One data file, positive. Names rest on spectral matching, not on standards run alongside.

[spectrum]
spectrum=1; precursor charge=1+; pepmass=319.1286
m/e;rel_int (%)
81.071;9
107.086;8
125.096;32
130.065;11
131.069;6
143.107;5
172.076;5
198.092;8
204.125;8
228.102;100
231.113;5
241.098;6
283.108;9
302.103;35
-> Likely formula C16H18N2O5 ([M+H]+, ion C16H19N2O5+). tR 10.6 min.

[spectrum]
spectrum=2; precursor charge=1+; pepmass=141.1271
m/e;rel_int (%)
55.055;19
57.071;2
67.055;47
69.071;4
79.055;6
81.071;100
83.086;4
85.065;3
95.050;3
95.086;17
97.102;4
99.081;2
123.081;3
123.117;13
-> The ion is C9H17O+. Class: Organooxygen compounds. tR 10.6 min.

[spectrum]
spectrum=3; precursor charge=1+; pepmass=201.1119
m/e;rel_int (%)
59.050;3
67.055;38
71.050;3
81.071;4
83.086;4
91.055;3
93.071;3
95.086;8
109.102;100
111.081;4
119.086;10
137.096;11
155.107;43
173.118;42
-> The ion is C10H17O4+. Possibly formed in the source. tR 10.6 min.

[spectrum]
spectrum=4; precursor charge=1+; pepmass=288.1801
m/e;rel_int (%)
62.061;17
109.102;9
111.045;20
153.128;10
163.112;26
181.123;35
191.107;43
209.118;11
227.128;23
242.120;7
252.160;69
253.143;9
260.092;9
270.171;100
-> Likely formula C14H25NO5 ([M+H]+, ion C14H26NO5+). tR 10.6 min.
Ranked candidates for C14H25NO5 [M+H]+: O=C(O)CCCCCCCC(=O)CCC(=O)NCCO 15%; none of these 85%

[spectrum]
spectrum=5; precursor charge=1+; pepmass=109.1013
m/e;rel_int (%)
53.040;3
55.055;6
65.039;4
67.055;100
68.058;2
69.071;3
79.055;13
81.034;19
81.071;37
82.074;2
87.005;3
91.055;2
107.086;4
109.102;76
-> The ion is C8H13+. tR 10.6 min.

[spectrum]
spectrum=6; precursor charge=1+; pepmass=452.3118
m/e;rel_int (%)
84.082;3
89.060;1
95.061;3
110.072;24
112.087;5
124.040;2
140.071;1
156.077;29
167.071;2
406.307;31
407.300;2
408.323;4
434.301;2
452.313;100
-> Likely formula C24H41N3O5 ([M+H]+, ion C24H42N3O5+). Class: Carboxylic acids and derivatives. tR 10.6 min.
Ranked candidates for C24H41N3O5 [M+H]+: O=C(O)CCCCCCCCCCCCCCCCC(=O)NC(Cc1cnc[nH]1)C(=O)O (in silico) 12%; O=C(CCCCCCCC1OC1CCCCCCCCO)NC(Cc1cnc[nH]1)C(=O)O (in silico) 4%; none of these 84%

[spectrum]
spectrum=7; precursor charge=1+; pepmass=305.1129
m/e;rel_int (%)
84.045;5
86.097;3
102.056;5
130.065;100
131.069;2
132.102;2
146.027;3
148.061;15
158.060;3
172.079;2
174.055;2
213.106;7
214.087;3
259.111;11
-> Putatively Indole-3-acetyl-L-glutamic acid (C15H16N2O5, [M+H]+): O=C(O)CCC(NC(=O)Cc1c[nH]c2ccccc12)C(=O)O. Class: Organic acids and derivatives > Carboxylic acids and derivatives. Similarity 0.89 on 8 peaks. tR 10.6 min.

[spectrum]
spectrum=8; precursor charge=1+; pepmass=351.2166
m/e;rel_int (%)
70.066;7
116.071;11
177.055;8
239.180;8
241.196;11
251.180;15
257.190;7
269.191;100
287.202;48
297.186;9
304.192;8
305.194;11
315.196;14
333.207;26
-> The ion is C20H31O5+. Class: Prenol lipids. tR 10.6 min.

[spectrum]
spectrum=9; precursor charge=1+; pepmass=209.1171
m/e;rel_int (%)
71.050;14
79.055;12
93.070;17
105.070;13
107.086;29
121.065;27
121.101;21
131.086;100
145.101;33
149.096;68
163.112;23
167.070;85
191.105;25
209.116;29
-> The ion is C12H17O3+. tR 10.6 min.

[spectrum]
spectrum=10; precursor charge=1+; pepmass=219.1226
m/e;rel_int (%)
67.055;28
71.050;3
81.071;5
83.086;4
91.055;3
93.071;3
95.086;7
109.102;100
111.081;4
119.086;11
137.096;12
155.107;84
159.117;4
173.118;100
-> Likely formula C10H18O5 ([M+H]+, ion C10H19O5+). tR 10.6 min.
Ranked candidates for C10H18O5 [M+H]+: 2-Hydroxydecanedioic acid, O=C(O)CCCCCCCC(O)C(=O)O 44%; none of these 56%

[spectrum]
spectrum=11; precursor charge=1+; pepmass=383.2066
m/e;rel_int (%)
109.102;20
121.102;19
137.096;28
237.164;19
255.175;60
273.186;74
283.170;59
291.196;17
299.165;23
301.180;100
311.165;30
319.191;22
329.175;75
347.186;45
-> The ion is C20H31O7+. tR 10.6 min.

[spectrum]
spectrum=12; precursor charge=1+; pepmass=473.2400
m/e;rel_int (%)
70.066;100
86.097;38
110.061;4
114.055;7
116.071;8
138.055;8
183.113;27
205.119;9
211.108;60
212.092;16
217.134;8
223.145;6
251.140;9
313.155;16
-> Likely formula C24H32N4O6 ([M+H]+, ion C24H33N4O6+). tR 10.6 min.

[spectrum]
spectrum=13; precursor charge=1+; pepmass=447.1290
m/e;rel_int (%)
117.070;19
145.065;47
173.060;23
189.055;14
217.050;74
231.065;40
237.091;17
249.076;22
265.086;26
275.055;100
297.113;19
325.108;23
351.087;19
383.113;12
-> Likely formula C22H22O10 ([M+H]+, ion C22H23O10+). tR 10.6 min.
Ranked candidates for C22H22O10 [M+H]+: COc1cc(C2c3c(cc(OC)c(O)c3OC)C=C(C(=O)O)C2C(=O)O)cc(OC)c1O 11%; COc1cc(C=C2C(=O)OC(c3cc(OC)c(O)c(OC)c3)C2C(=O)O)cc(OC)c1O 9%; COC1=CC(=CC(C(=O)O)C(=Cc2cc(OC)c(O)c(OC)c2)C(=O)O)C=C(OC)C1=O 5%; none of these 75%

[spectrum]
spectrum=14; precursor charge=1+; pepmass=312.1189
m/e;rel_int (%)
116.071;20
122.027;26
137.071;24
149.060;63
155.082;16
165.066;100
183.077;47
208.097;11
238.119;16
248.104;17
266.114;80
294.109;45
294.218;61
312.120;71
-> Level 4: C13H17N3O6 | [M+H]+. tR 10.6 min.

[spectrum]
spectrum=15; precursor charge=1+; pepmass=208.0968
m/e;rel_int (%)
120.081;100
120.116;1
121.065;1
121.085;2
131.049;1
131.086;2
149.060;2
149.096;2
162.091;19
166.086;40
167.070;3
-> [M+H]+, C11H13NO3, CC(O)=NC(Cc1ccccc1)C(=O)O, N-acetylphenylalanine [level 2]. (Organic acids and derivatives / Carboxylic acids and derivatives). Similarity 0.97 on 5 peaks. tR 10.7 min.

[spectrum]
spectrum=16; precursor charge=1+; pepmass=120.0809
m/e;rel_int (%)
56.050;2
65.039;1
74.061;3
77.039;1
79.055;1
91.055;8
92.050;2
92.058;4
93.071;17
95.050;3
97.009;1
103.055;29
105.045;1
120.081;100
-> The ion is C8H10N+. Possibly formed in the source. tR 10.7 min.

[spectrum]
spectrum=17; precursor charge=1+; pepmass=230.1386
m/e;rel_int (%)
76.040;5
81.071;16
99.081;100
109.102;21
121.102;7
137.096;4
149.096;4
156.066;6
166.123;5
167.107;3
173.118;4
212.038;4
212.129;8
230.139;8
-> The ion is C11H20NO4+. Class: Carboxylic acids and derivatives. tR 10.7 min.

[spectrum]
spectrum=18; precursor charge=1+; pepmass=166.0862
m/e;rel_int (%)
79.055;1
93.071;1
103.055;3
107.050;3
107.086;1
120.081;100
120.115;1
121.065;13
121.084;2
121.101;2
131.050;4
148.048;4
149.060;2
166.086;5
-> The ion is C9H12NO2+. Class: Carboxylic acids and derivatives. Possibly formed in the source. Possibly an in-source product of scan 15. tR 10.7 min.

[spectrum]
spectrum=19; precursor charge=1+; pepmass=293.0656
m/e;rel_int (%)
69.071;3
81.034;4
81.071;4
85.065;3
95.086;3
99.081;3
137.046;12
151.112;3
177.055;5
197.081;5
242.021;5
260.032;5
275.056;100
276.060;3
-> Best ion formula, uncertain: C14H13O7+. tR 10.7 min.

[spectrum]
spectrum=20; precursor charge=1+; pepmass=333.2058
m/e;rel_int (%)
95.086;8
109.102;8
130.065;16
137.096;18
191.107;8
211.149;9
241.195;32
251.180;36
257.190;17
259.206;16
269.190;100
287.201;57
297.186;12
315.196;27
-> The ion is C20H29O4+. tR 10.7 min.

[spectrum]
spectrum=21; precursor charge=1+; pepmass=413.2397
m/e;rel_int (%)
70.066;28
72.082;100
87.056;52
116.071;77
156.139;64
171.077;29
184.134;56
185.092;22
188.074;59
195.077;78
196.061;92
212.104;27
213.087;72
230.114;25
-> Likely formula C19H32N4O6 ([M+H]+, ion C19H33N4O6+). Class: Carboxylic acids and derivatives. tR 10.7 min.

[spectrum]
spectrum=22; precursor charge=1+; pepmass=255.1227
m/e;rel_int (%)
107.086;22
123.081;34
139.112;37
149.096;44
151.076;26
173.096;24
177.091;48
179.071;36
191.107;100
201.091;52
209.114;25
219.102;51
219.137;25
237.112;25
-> Likely formula C13H18O5 ([M+H]+, ion C13H19O5+). tR 10.7 min.

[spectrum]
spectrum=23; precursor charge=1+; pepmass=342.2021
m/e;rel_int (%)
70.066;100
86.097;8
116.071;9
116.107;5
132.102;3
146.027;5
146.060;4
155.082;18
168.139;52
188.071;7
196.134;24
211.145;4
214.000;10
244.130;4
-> Likely formula C16H27N3O5 ([M+H]+, ion C16H28N3O5+). Class: Carboxylic acids and derivatives. tR 10.7 min.
Ranked candidates for C16H27N3O5 [M+H]+: CCCCCC(=O)NC(CCC(N)=O)C(=O)N1CCCC1C(=O)O (in silico) 8%; CCCCCC(=O)N1CCCC1C(=O)NC(CCC(N)=O)C(=O)O (in silico) 3%; none of these 89%

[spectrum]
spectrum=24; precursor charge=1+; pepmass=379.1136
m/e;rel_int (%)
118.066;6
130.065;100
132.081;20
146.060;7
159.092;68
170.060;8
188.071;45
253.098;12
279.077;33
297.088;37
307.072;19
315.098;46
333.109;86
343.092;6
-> Likely formula C17H18N2O8 ([M+H]+, ion C17H19N2O8+). Class: Carboxylic acids and derivatives. tR 10.7 min.
Ranked candidates for C17H18N2O8 [M+H]+: NC(Cc1c[nH]c2ccccc12)C(=O)OC(=O)CC(O)(CC(=O)O)C(=O)O 7%; O=C(O)CC(O)(CC(=O)O)C(=O)NC(Cc1c[nH]c2ccccc12)C(=O)O (in silico) 6%; O=C(O)CC(O)(CC(=O)NC(Cc1c[nH]c2ccccc12)C(=O)O)C(=O)O (in silico) 4%; none of these 83%

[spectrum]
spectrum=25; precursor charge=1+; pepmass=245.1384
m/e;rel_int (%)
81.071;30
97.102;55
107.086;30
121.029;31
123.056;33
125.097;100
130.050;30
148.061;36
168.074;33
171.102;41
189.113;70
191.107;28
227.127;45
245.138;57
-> Ion C12H21O5+; neutral C12H20O5, RDBE 3; structure open. tR 10.7 min.

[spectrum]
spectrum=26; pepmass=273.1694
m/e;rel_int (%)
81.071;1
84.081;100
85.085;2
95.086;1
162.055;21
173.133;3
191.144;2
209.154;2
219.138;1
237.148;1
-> Unknown. tR 10.7 min.

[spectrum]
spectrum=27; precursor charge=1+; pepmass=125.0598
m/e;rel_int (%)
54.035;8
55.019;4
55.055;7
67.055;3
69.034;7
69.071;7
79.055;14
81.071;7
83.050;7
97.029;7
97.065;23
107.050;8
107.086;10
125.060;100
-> The ion is C7H9O2+. tR 10.7 min.

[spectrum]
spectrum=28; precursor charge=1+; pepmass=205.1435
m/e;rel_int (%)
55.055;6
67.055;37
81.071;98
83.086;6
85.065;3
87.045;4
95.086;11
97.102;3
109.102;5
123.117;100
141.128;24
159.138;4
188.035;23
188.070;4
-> Likely formula C10H20O4 ([M+H]+, ion C10H21O4+). tR 10.7 min.
Ranked candidates for C10H20O4 [M+H]+: 2,10-dihydroxydecanoic acid, O=C(O)C(O)CCCCCCCCO 16%; none of these 84%

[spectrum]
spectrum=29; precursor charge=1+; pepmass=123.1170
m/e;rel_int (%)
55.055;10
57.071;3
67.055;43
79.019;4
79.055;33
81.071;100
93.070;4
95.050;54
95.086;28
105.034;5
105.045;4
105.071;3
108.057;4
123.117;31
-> The ion is C9H15+. Possibly formed in the source. tR 10.7 min.

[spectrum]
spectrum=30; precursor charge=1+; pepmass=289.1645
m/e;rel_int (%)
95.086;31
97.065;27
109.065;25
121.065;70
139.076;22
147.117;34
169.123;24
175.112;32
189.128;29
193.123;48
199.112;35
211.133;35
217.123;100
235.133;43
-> Likely formula C14H24O6 ([M+H]+, ion C14H25O6+). tR 10.7 min.
Ranked candidates for C14H24O6 [M+H]+: 3,10-dihydroxy-4,9-dimethyldodec-6-enedioic acid, CC(CC=CCC(C)C(O)CC(=O)O)C(O)CC(=O)O 30%; none of these 70%

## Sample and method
Sample origin: Mus musculus
MS platform: Q-Exactive
Study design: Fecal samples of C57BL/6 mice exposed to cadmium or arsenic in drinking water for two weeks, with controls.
Method: nanoLC Q-Exactive positive DDA
Strain: C57BL/6
Time: 2 weeks exposure
Medium: drinking water
Material: feces
Project: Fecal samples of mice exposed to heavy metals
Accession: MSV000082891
